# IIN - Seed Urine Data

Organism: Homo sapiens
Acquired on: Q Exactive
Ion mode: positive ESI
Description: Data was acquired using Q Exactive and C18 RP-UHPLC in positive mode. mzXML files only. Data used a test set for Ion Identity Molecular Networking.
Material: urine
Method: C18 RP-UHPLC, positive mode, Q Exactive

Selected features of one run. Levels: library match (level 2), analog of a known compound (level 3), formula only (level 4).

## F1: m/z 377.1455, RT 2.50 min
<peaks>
243.0876;100
377.1444;97 (C17H21N4O6+ precursor)
69.0338;14 (C4H5O+)
99.0441;10 (C5H7O2+)
167.1069;9
165.0909;9
172.0870;8 (C10H10N3+)
57.0340;8 (C3H5O+)
122.0270;7
244.0918;7
</peaks>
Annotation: Formula C17H20N4O6, ion [M+H]+. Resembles Riboflavin (Cc1cc2nc3c(O)nc(=O)nc-3n(CC(O)C(O)C(O)CO)c2cc1C) but not peak for peak; possibly an isomer. Compound class: Organoheterocyclic compounds / Pteridines and derivatives.

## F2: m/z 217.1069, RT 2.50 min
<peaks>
153.0910;100 (C9H13O2+ (CH2O2 + H2O lost))
125.0961;41 (C8H13O+ (C2H4O4 lost))
139.0753;29 (C8H11O2+ (C2H6O3 lost))
155.0703;26 (C8H11O3+ (C2H6O2 lost))
199.0964;23 (C10H15O4+ (H2O lost))
135.0804;20 (C9H11O+ (CH6O4 lost))
157.0861;20 (C8H13O3+ (C2H4O2 lost))
181.0859;16 (C10H13O3+ (2 H2O lost))
93.0699;16 (C7H9+ (C3H8O5 lost))
163.0754;13 (C10H11O2+ (3 H2O lost))
</peaks>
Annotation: Likely formula C10H16O5 ([M+H]+, ion C10H17O5+). (p = 0.94)

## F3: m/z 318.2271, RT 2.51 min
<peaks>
85.0285;100 (C4H5O2+)
318.2271;80 (C16H32NO5+ precursor)
241.1433;32 (C13H21O4+ (C3H11NO lost))
139.1117;28 (C9H15O+ (C7H17NO4 lost))
111.1168;15 (C8H15+)
60.0812;13 (C3H10N+)
69.0702;11 (C5H9+)
155.0703;9 (C8H11O3+ (C8H21NO2 lost))
171.0651;5 (C8H11O4+ (C8H21NO lost))
94.0321;5
</peaks>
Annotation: Lipid: CAR 9:0;O (C16H31NO5, [M+H]+). The places of the oxygens and of any double bond are not determined.

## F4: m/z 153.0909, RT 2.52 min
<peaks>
125.0961;100 (C8H13O+ (CO lost))
55.0183;80 (C3H3O+ (C6H10O lost))
93.0699;45 (C7H9+ (C2H4O2 lost))
107.0855;28 (C8H11+ (CH2O2 lost))
81.0700;23 (C6H9+ (C3H4O2 lost))
79.0544;23 (C6H7+ (C3H6O2 lost))
97.1012;16 (C7H13+ (C2O2 lost))
55.0547;14 (C4H7+ (C5H6O2 lost))
135.0804;12 (C9H11O+ (H2O lost))
153.0914;10 (C9H13O2+ precursor)
</peaks>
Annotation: The ion is C9H13O2+. (p = 1.00) Co-elutes with F2, which gives this ion as a fragment: possibly formed in the source.

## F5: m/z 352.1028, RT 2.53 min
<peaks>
130.0651;100 (C9H8N+)
176.0706;69 (C10H10NO2+ (C6H8O6 lost))
159.1129;25
172.0757;18 (C11H10NO+ (C5H8O7 lost))
141.0182;7 (C6H5O4+)
218.0813;7 (C12H12NO3+ (C4H6O5 lost))
85.0285;6 (C4H5O2+)
144.0807;6 (C10H10N+)
131.0685;5
316.0809;4 (C16H14NO6+ (2 H2O lost))
</peaks>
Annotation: Likely formula C16H17NO8 ([M+H]+, ion C16H18NO8+). (p = 1.00).
Candidates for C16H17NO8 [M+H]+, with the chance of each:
O=C(O)Cc1cn(C2OC(C(=O)O)C(O)C(O)C2O)c2ccccc12 (in silico), p=0.19
Indolylacetylglucuronide, O=C(Cc1c[nH]c2ccccc12)OC1OC(C(=O)O)C(O)C(O)C1O, p=0.04
not listed, p=0.77

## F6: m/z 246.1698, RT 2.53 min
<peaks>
193.1223;100 (C12H17O2+ (2 H2O + NH3 lost))
61.0401;76
163.0026;68
211.1331;42 (C12H19O3+ (H2O + NH3 lost))
133.1009;41 (C10H13+ (C2H11NO4 lost))
113.0596;39 (C6H9O2+ (C6H15NO2 lost))
71.0494;38 (C4H7O+ (C8H17NO3 lost))
151.1117;33 (C10H15O+ (C2H9NO3 lost))
191.1066;33
91.0542;32 (C7H7+ (C5H17NO4 lost))
</peaks>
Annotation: Likely formula C12H20O4 ([M+NH4]+, ion C12H24NO4+). (p = 0.98)

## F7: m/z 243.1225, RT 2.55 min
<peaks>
225.1123;100 (C12H17O4+ (H2O lost))
161.0960;99 (C11H13O+ (CH6O4 lost))
125.0597;87 (C7H9O2+ (C5H10O3 lost))
119.0855;67 (C9H11+ (C3H8O5 lost))
207.1017;64 (C12H15O3+ (2 H2O lost))
179.1066;60 (C11H15O2+ (CH2O2 + H2O lost))
143.0703;57 (C7H11O3+ (C5H8O2 lost))
141.1022;55
189.0911;51 (C12H13O2+ (3 H2O lost))
165.0910;49 (C10H13O2+ (C2H6O3 lost))
</peaks>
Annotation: The ion is C12H19O5+. (p = 1.00)

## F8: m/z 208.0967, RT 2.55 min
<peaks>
91.0542;100 (C7H7+ (C4H7NO3 lost))
90.0550;89 (C3H8NO2+ (C8H6O lost))
120.0808;11 (C8H10N+ (C3H4O3 lost))
161.0960;6
147.0806;5 (C10H11O+ (CH3NO2 lost))
190.1077;5
162.0902;5
149.0963;4 (C10H13O+ (CHNO2 lost))
105.0699;4 (C8H9+ (C3H5NO3 lost))
119.0855;4
</peaks>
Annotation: Likely formula C11H13NO3 ([M+H]+, ion C11H14NO3+). (p = 0.98).
Candidates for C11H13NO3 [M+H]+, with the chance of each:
phenylacetylalanine, CC(NC(=O)Cc1ccccc1)C(=O)O, p=0.20
not listed, p=0.80

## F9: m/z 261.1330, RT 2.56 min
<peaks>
225.1122;100 (C12H17O4+ (2 H2O lost))
85.0285;84 (C4H5O2+ (C8H16O4 lost))
125.0597;72 (C7H9O2+ (C5H12O4 lost))
161.0960;63 (C11H13O+ (CH8O5 lost))
207.1016;55 (C12H15O3+ (3 H2O lost))
189.0909;55 (C12H13O2+ (H8O4 lost))
119.0855;41 (C9H11+ (C3H10O6 lost))
243.1225;39 (C12H19O5+ (H2O lost))
143.0703;37 (C7H11O3+ (C5H10O3 lost))
165.0910;36 (C10H13O2+ (C2H8O4 lost))
</peaks>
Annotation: Likely formula C12H20O6 ([M+H]+, ion C12H21O6+). (p = 0.98)

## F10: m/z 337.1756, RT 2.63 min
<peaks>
337.1754;100 (C17H25N2O5+ precursor)
85.0285;99 (C4H5O2+)
148.0756;89 (C9H10NO+ (C8H15NO4 lost))
176.0706;66 (C10H10NO2+ (C7H15NO3 lost))
94.0651;54 (C6H8N+)
278.1018;18 (C14H16NO5+ (C3H9N lost))
60.0812;17 (C3H10N+)
194.0811;13 (C10H12NO3+ (C7H13NO2 lost))
185.0444;10 (C8H9O5+ (C9H16N2 lost))
130.0651;10 (C9H8N+)
</peaks>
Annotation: Likely formula C17H24N2O5 ([M+H]+, ion C17H25N2O5+). (p = 0.90).
Candidates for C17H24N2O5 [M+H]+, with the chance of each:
C[N+](C)(C)CC(CC(=O)[O-])OC(=O)CCC(=O)Nc1ccccc1 (in silico), p=0.22
not listed, p=0.78

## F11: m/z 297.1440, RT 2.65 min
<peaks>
150.0914;100 (C9H12NO+ (C5H9NO4 lost))
255.1337;76 (C12H19N2O4+ (C2H2O lost))
213.1233;25 (C10H17N2O3+ (C4H4O2 lost))
192.1018;20 (C11H14NO2+ (C3H7NO3 lost))
237.1234;14 (C12H17N2O3+ (C2H4O2 lost))
297.1450;13 (C14H21N2O5+ precursor)
84.0808;9 (C5H10N+)
167.1180;7 (C9H15N2O+ (C5H6O4 lost))
209.1284;7 (C11H17N2O2+ (C3H4O3 lost))
61.0401;7
</peaks>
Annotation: Ion formula probably C14H21N2O5+. (p = 0.51)

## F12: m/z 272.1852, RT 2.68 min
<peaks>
85.0285;100 (C4H5O2+ (C10H21NO2 lost))
272.1853;53 (C14H26NO4+ precursor)
213.1121;22 (C11H17O4+ (C3H9N lost))
83.0856;9 (C6H11+ (C8H15NO4 lost))
60.0812;9 (C3H10N+)
111.0804;5 (C7H11O+ (C7H15NO3 lost))
144.1019;2
86.0318;2
129.0910;1
214.1155;1
</peaks>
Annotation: Fragments are those of a acylcarnitine. Mass fits CAR 7:1, C14H25NO4, as [M+H]+. The chain is known only by its carbons and double bonds.

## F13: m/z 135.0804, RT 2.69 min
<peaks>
135.0805;100 (C9H11O+ precursor)
107.0855;49 (C8H11+ (CO lost))
93.0699;43 (C7H9+ (C2H2O lost))
91.0542;37 (C7H7+ (C2H4O lost))
79.0544;32 (C6H7+ (C3H4O lost))
55.0184;17 (C3H3O+ (C6H8 lost))
117.0696;10 (C9H9+ (H2O lost))
105.0700;7 (C8H9+ (CH2O lost))
107.0492;6 (C7H7O+ (C2H4 lost))
119.0859;5
</peaks>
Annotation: The ion is C9H11O+. (p = 1.00)

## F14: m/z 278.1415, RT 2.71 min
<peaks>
261.1152;100 (C12H21O4S+ (NH3 lost))
137.0961;97 (C9H13O+ (C3H11NO3S lost))
119.0855;60 (C9H11+ (C3H13NO4S lost))
165.0910;56 (C10H13O2+ (C2H11NO2S lost))
201.1119;49 (C10H17O4+ (C2H7NS lost))
183.1016;40 (C10H15O3+ (C2H9NOS lost))
155.1066;17 (C9H15O2+ (C3H9NO2S lost))
95.0855;16 (C7H11+ (C5H13NO4S lost))
215.0736;16 (C10H15O3S+ (C2H9NO lost))
147.0804;15 (C10H11O+ (C2H13NO3S lost))
</peaks>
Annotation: The ion is C12H24NO4S+. (p = 0.99)

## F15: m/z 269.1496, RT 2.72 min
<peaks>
130.0499;100 (C5H8NO3+ (C8H13NO lost))
95.0855;60 (C7H11+ (C6H10N2O4 lost))
123.0804;47 (C8H11O+ (C5H10N2O3 lost))
84.0445;34 (C4H6NO+ (C9H15NO3 lost))
147.0764;33 (C5H11N2O3+ (C8H10O lost))
129.0658;25 (C5H9N2O2+ (C8H12O2 lost))
213.0758;20
140.1070;17 (C8H14NO+ (C5H7NO3 lost))
101.0710;14 (C4H9N2O+ (C9H12O3 lost))
81.0700;14 (C6H9+ (C7H12N2O4 lost))
</peaks>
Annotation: Likely formula C13H20N2O4 ([M+H]+, ion C13H21N2O4+). Class: Carboxylic acids and derivatives. (p = 0.74)

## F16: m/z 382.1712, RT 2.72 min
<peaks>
189.1122;100 (C9H17O4+ (C6H11NO6 lost))
143.1068;83 (C8H15O2+)
171.1016;55 (C9H15O3+)
97.1012;46 (C7H13+)
125.0961;23 (C8H13O+)
114.0662;17
195.0765;7
207.0992;7
190.1159;5
145.1223;4
</peaks>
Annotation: Likely formula C15H24O10 ([M+NH4]+, ion C15H28NO10+). (p = 0.97)

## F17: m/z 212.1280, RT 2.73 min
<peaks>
194.1176;100 (C11H16NO2+ (H2O lost))
98.0601;81 (C5H8NO+ (C6H10O2 lost))
166.1227;67 (C10H16NO+ (CH2O2 lost))
212.1284;21 (C11H18NO3+ precursor)
72.0811;19 (C4H10N+ (C7H8O3 lost))
70.0654;16 (C4H8N+ (C7H10O3 lost))
123.0441;10 (C7H7O2+ (C4H11NO lost))
195.1208;7
86.0601;6 (C4H8NO+ (C7H10O2 lost))
95.0491;6 (C6H7O+ (C5H11NO2 lost))
</peaks>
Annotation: Likely formula C11H17NO3 ([M+H]+, ion C11H18NO3+). (p = 0.97)

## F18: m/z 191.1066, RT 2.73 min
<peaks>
191.1066;100 (C12H15O2+ precursor)
131.0856;81 (C10H11+ (C2H4O2 lost))
145.1012;53 (C11H13+ (CH2O2 lost))
173.0961;33 (C12H13O+ (H2O lost))
163.1118;30 (C11H15O+ (CO lost))
117.0698;17 (C9H9+ (C3H6O2 lost))
149.0962;13 (C10H13O+ (C2H2O lost))
93.0700;13 (C7H9+ (C5H6O2 lost))
91.0543;11 (C7H7+ (C5H8O2 lost))
133.0645;11 (C9H9O+ (C3H6O lost))
</peaks>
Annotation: The ion is C12H15O2+. (p = 1.00)

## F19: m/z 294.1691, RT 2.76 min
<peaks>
85.0285;100 (C4H5O2+)
294.1693;33 (C16H24NO4+ precursor)
105.0699;16 (C8H9+ (C8H15NO4 lost))
235.0964;10 (C13H15O4+ (C3H9N lost))
60.0812;9 (C3H10N+)
144.1019;3
86.0317;2
</peaks>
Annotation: The ion is C16H24NO4+. (p = 1.00)

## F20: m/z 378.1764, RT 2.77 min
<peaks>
167.1067;100 (C10H15O2+)
121.1012;43 (C9H13+)
107.0855;39 (C8H11+)
149.0962;33 (C10H13O+)
185.1173;33 (C10H17O3+ (C6H11NO6 lost))
101.0233;18 (C4H5O3+)
201.1119;14 (C10H17O4+ (C6H11NO5 lost))
93.0699;11 (C7H9+)
81.0700;8 (C6H9+)
79.0544;8 (C6H7+)
</peaks>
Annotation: Likely formula C16H24O9 ([M+NH4]+, ion C16H28NO9+). (p = 0.98)

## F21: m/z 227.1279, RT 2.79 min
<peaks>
191.1066;100 (C12H15O2+ (2 H2O lost))
163.1118;74 (C11H15O+ (CH2O2 + H2O lost))
121.1012;63 (C9H13+ (C3H6O4 lost))
145.1012;58 (C11H13+ (CH6O4 lost))
173.0961;48 (C12H13O+ (3 H2O lost))
131.0856;38 (C10H11+ (C2H8O4 lost))
107.0491;25 (C7H7O+ (C5H12O3 lost))
135.1168;25 (C10H15+ (C2H4O4 lost))
81.0700;23 (C6H9+ (C6H10O4 lost))
209.1170;20 (C12H17O3+ (H2O lost))
</peaks>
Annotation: The ion is C12H19O4+. (p = 1.00)

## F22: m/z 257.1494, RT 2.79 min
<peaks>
130.0499;100 (C5H8NO3+ (C7H13NO lost))
84.0445;22 (C4H6NO+ (C8H15NO3 lost))
129.0658;21 (C5H9N2O2+ (C7H12O2 lost))
147.0764;17 (C5H11N2O3+ (C7H10O lost))
111.0805;12 (C7H11O+ (C5H10N2O3 lost))
83.0856;12 (C6H11+ (C6H10N2O4 lost))
128.1070;11 (C7H14NO+ (C5H7NO3 lost))
83.0605;8 (C4H7N2+ (C8H14O4 lost))
101.0709;6 (C4H9N2O+ (C8H12O3 lost))
55.0547;5 (C4H7+)
</peaks>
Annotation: Likely formula C12H20N2O4 ([M+H]+, ion C12H21N2O4+). Class: Carboxylic acids and derivatives. (p = 0.74).
Candidates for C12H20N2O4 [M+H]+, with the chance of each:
N(2)-[(2E)-3-methylhex-2-enoyl]-glutamine, CCCC(C)=CC(=O)NC(CCC(N)=O)C(=O)O, p=0.17
5-amino-2-(hept-2-enoylamino)-5-oxopentanoic acid, CCCCC=CC(=O)NC(CCC(N)=O)C(=O)O (in silico), p=0.06
not listed, p=0.77

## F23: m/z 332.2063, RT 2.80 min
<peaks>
85.0285;100 (C4H5O2+)
332.2018;41
189.1121;32 (C9H17O4+ (C7H13NO2 lost))
86.0318;20
60.0812;19 (C3H10N+)
125.0960;17 (C8H13O+)
133.1012;15 (C10H13+ (C6H17NO6 lost))
152.1152;11
151.1119;11 (C10H15O+ (C6H15NO5 lost))
134.1044;10
</peaks>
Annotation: Fragments are those of a acylcarnitine. Mass fits CAR 9:1;O2, C16H29NO6, as [M+H]+. Only the carbons, unsaturation and extra oxygens of the chain are known.

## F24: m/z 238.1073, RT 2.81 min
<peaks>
150.0914;100 (C9H12NO+ (C3H4O3 lost))
120.0808;76
192.1019;48 (C11H14NO2+ (CH2O2 lost))
179.0703;29 (C10H11O3+ (C2H5NO lost))
196.0967;15 (C10H14NO3+ (C2H2O lost))
137.0597;11 (C8H9O2+ (C4H7NO2 lost))
133.0647;6 (C9H9O+ (C3H7NO3 lost))
166.0862;6
121.0649;5 (C8H9O+ (C4H7NO3 lost))
151.0949;4
</peaks>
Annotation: [M+H]+ of C12H15NO4. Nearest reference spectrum N-Acetyl-O-methyltyrosine, COc1ccc(CC(NC(C)=O)C(=O)O)cc1; the fit is partial, so an isomer is as likely. (Carboxylic acids and derivatives)

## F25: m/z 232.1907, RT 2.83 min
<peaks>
214.1802;100 (C12H24NO2+ (H2O lost))
196.1696;92 (C12H22NO+ (2 H2O lost))
232.1907;39 (C12H26NO3+ precursor)
95.0855;17 (C7H11+ (C5H15NO3 lost))
81.0701;13 (C6H9+ (C6H17NO3 lost))
161.1324;13 (C12H17+ (H9NO3 lost))
135.1168;10 (C10H15+ (C2H11NO3 lost))
133.1012;9 (C10H13+ (C2H13NO3 lost))
173.0957;8
119.0856;7 (C9H11+ (C3H15NO3 lost))
</peaks>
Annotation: Likely formula C12H25NO3 ([M+H]+, ion C12H26NO3+). (p = 0.81)

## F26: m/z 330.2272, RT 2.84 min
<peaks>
85.0285;100 (C4H5O2+)
330.2273;85 (C17H32NO5+ precursor)
151.1118;26 (C10H15O+ (C7H17NO4 lost))
133.1012;25 (C10H13+ (C7H19NO5 lost))
109.1012;21 (C8H13+)
60.0812;14 (C3H10N+)
169.1225;7 (C10H17O2+ (C7H15NO3 lost))
253.1434;7 (C14H21O4+ (C3H11NO lost))
107.0855;6 (C8H11+)
123.1168;6 (C9H15+)
</peaks>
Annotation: [M+H]+ of CAR 10:1;O, C17H31NO5 (rule-based lipid annotation).

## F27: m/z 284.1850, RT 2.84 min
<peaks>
85.0285;100 (C4H5O2+ (C11H21NO2 lost))
121.1012;38 (C9H13+ (C6H13NO4 lost))
284.1855;37 (C15H26NO4+ precursor)
95.0856;15 (C7H11+ (C8H15NO4 lost))
76.0396;13 (C2H6NO2+)
123.0804;12 (C8H11O+ (C7H15NO3 lost))
227.1279;11 (C12H19O4+ (C3H7N lost))
60.0812;11 (C3H10N+)
225.1123;9 (C12H17O4+ (C3H9N lost))
266.1384;9
</peaks>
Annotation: Lipid: CAR 8:2 (C15H25NO4, [M+H]+).

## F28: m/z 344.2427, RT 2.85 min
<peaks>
85.0285;100 (C4H5O2+)
344.2437;71 (C18H34NO5+ precursor)
147.1168;22 (C11H15+ (C7H19NO5 lost))
60.0812;17 (C3H10N+)
165.1274;16 (C11H17O+ (C7H17NO4 lost))
119.0855;16 (C9H11+)
137.0961;15 (C9H13O+)
267.1589;9 (C15H23O4+ (C3H11NO lost))
157.0496;9 (C7H9O4+ (C11H25NO lost))
201.1120;8 (C10H17O4+ (C8H17NO lost))
</peaks>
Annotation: CAR 11:1;O, C18H33NO5, [M+H]+; acylcarnitine by its class-specific fragments.

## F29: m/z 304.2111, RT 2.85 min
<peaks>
85.0284;100 (C4H5O2+)
304.2111;49 (C15H30NO5+ precursor)
60.0812;11 (C3H10N+)
145.0495;10 (C6H9O4+ (C9H21NO lost))
125.0960;8 (C8H13O+ (C7H17NO4 lost))
103.0389;5 (C4H7O3+)
97.1011;5 (C7H13+)
227.1278;4 (C12H19O4+ (C3H11NO lost))
245.1381;4
144.1018;4
</peaks>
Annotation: Level 3: CAR 8:0;O | C15H29NO5 | [M+H]+. The places of the oxygens and of any double bond are not determined.

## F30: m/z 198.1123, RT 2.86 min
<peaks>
95.0855;100 (C7H11+ (C3H5NO3 lost))
76.0395;49 (C2H6NO2+ (C8H10O lost))
152.1070;35 (C9H14NO+ (CH2O2 lost))
81.0700;28 (C6H9+ (C4H7NO3 lost))
198.1125;19 (C10H16NO3+ precursor)
123.0805;18 (C8H11O+ (C2H5NO2 lost))
67.0546;12 (C5H7+ (C5H9NO3 lost))
93.0699;9 (C7H9+ (C3H7NO3 lost))
135.0807;7 (C9H11O+ (CH5NO2 lost))
135.1167;6
</peaks>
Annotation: The ion is C10H16NO3+. Class: Carboxylic acids and derivatives. (p = 1.00).
Candidates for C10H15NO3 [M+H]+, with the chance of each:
Octadienoylglycine, CCCC=CCCC(=O)N=CC(=O)O, p=0.30
not listed, p=0.70

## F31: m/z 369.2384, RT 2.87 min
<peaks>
100.0757;100 (C5H10NO+)
169.1336;59 (C9H17N2O+)
369.2385;40 (C19H33N2O5+ precursor)
59.0496;5 (C3H7O+)
177.1486;4
170.1371;3
101.0961;3
101.0789;3
270.1700;2
72.0446;2
</peaks>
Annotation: Ion formula probably C19H33N2O5+. (p = 0.90)

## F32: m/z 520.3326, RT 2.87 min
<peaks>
89.0597;100 (C4H9O2+ (*CCOCCO))
133.0859;60 (C6H13O3+ (*CCOCCOCCO))
177.1122;16 (C8H17O4+ (*CCOCCOCCOCCO))
87.0441;9 (C4H7O2+)
503.3056;4 (C22H47O12+ (NH3 lost))
131.0703;3 (C6H11O3+)
221.1384;2 (C10H21O5+ (*CCOCCOCCOCCOCCO))
90.0630;2
134.0891;2
175.0965;2 (C8H15O4+)
</peaks>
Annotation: C22H46O12, seen as [M+NH4]+. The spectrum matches undecaethylene glycol, OCCOCCOCCOCCOCCOCCOCCOCCOCCOCCOCCO (MSI level 2). Compound class: Organic oxygen compounds > Organooxygen compounds.

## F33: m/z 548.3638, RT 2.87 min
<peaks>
89.0597;100 (C4H9O2+)
133.0859;77 (C6H13O3+)
177.1122;23 (C8H17O4+)
103.0389;12 (C4H7O3+)
87.0440;9 (C4H7O2+)
503.3058;8 (C22H47O12+ (C2H7N lost))
548.3711;5
131.0705;4
107.0703;3
175.0963;3
</peaks>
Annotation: Likely formula C24H50O12 ([M+NH4]+, ion C24H54NO12+). Class: Organooxygen compounds. (p = 0.94).
Candidates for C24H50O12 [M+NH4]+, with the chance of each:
CCOCCOCCOCCOCCOCCOCCOCCOCCOCCOCCOCCO (in silico), p=0.13
not listed, p=0.87

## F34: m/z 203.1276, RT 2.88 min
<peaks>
107.0855;100 (C8H11+ (C2H8O4 lost))
125.0961;79 (C8H13O+ (C2H6O3 lost))
167.1067;53 (C10H15O2+ (2 H2O lost))
121.1012;44 (C9H13+ (CH6O4 lost))
149.0962;30 (C10H13O+ (3 H2O lost))
79.0544;27 (C6H7+ (C4H12O4 lost))
81.0700;25 (C6H9+ (C4H10O4 lost))
97.1012;22 (C7H13+ (C3H6O4 lost))
185.1173;20 (C10H17O3+ (H2O lost))
125.0598;15 (C7H9O2+ (C3H10O2 lost))
</peaks>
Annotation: Likely formula C10H18O4 ([M+H]+, ion C10H19O4+). (p = 0.94)

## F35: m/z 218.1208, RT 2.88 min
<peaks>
123.0804;100 (C8H11O+ (C2H9NOS lost))
81.0700;93 (C6H9+ (C4H11NO2S lost))
95.0855;81 (C7H11+ (C3H9NO2S lost))
141.0909;48 (C8H13O2+ (C2H7NS lost))
201.0944;20 (C10H17O2S+ (NH3 lost))
99.0804;14 (C6H11O+ (C4H9NOS lost))
76.0395;9 (C2H6NO2+ (C8H14S lost))
105.0699;7 (C8H9+ (C2H11NO2S lost))
159.1168;6
67.0545;6 (C5H7+ (C5H13NO2S lost))
</peaks>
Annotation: Ion formula probably C10H20NO2S+. (p = 0.68)

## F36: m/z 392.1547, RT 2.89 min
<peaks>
163.0754;100 (C10H11O2+)
181.0859;47 (C10H13O3+)
199.0965;20 (C10H15O4+ (C6H11NO6 lost))
135.0804;13 (C9H11O+)
107.0855;9 (C8H11+)
164.0787;5
149.0233;5 (C8H5O3+)
182.0893;3
85.0285;2
81.0700;2
</peaks>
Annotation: Likely formula C16H22O10 ([M+NH4]+, ion C16H26NO10+). (p = 0.99).
Candidates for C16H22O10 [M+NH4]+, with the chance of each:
CC(=CC1C(C(=O)OC2OC(C(=O)O)C(O)C(O)C2O)C1(C)C)C(=O)O, p=0.13
not listed, p=0.87

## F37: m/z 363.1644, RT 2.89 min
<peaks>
169.1223;100 (C10H17O2+ (C6H10O7 lost))
141.1273;84 (C9H17O+)
133.1012;23 (C10H13+)
151.1118;17 (C10H15O+)
109.1012;15 (C8H13+)
123.1168;10 (C9H15+)
81.0700;8 (C6H9+)
107.0855;6 (C8H11+)
170.1257;6
187.1329;5 (C10H19O3+ (C6H8O6 lost))
</peaks>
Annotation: Likely formula C16H26O9 ([M+H]+, ion C16H27O9+). (p = 0.86)

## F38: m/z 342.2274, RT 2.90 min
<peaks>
342.2282;100 (C18H32NO5+ precursor)
135.1168;66 (C10H15+)
85.0285;41 (C4H5O2+)
60.0812;15 (C3H10N+)
163.1118;14 (C11H15O+ (C7H17NO4 lost))
181.1223;12 (C11H17O2+ (C7H15NO3 lost))
121.1011;8 (C9H13+)
145.1012;6 (C11H13+ (C7H19NO5 lost))
144.1019;4 (C7H14NO2+ (C11H18O3 lost))
283.1534;4 (C15H23O5+ (C3H9N lost))
</peaks>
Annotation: Fragments are those of a acylcarnitine. Mass fits CAR 11:2;O, C18H31NO5, as [M+H]+.
